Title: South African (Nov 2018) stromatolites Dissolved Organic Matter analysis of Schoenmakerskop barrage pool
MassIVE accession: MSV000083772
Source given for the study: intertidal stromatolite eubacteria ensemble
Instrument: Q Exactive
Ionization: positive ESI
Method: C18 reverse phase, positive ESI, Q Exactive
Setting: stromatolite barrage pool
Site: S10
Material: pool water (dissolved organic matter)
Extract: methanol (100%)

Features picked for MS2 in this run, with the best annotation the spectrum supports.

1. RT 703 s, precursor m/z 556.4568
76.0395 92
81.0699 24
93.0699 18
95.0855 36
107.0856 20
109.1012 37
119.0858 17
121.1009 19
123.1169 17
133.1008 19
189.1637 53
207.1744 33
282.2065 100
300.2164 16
Ion formula C32H62NO6+; adduct and structure open. Class: Carboxylic acids and derivatives. Confidence 0.98.
Peak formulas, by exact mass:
  m/z 300.2164 C16H30NO4+
  m/z 282.2065 C16H28NO3+
  m/z 207.1744 C14H23O+
  m/z 189.1637 C14H21+
  m/z 133.1008 C10H13+
  m/z 123.1169 C9H15+
  m/z 119.0858 C9H11+
  m/z 109.1012 C8H13+
  m/z 107.0856 C8H11+
  m/z 95.0855 C7H11+
  m/z 93.0699 C7H9+
  m/z 81.0699 C6H9+
  m/z 76.0395 C2H6NO2+

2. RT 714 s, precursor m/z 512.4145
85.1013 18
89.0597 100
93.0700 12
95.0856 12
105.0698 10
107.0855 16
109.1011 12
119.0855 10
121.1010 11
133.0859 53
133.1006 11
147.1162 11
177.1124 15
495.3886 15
Ion C26H58NO8+, likely [M+NH4]+ of C26H54O8; structure open. Class: Organooxygen compounds. Confidence 0.90.
Peak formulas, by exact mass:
  m/z 495.3886 C26H55O8+ (loss of NH3)
  m/z 177.1124 C8H17O4+
  m/z 147.1162 C11H15+
  m/z 133.1006 C10H13+
  m/z 133.0859 C6H13O3+
  m/z 119.0855 C9H11+
  m/z 109.1011 C8H13+
  m/z 107.0855 C8H11+
  m/z 105.0698 C8H9+
  m/z 95.0856 C7H11+
  m/z 93.0700 C7H9+
  m/z 89.0597 C4H9O2+
  m/z 85.1013 C6H13+
Candidates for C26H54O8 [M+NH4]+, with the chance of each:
  Dodecylheptaglycol, CCCCCCCCCCCCOCCOCCOCCOCCOCCOCCOCCO 30%
  not listed 70%

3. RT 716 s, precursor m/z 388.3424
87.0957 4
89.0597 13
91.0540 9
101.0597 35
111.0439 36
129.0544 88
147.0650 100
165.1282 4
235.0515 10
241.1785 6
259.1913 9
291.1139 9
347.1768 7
[M+NH4]+ of C22H42O4: Di(2-ethylhexyl) adipate, CCCCC(CC)COC(=O)CCCCC(=O)OCC(CC)CCCC. Class: Fatty Acyls. Confidence 0.90.
Peak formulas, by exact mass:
  m/z 259.1913 C14H27O4+ (piece *OC(=O)CCCCC(=O)OCC(CC)CCCC)
  m/z 165.1282 C11H17O+
  m/z 147.0650 C6H11O4+
  m/z 129.0544 C6H9O3+
  m/z 111.0439 C6H7O2+
  m/z 101.0597 C5H9O2+
  m/z 91.0540 C7H7+
Candidates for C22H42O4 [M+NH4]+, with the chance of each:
  Di(2-ethylhexyl) adipate, CCCCC(CC)COC(=O)CCCCC(=O)OCC(CC)CCCC 90%
  not listed 10%
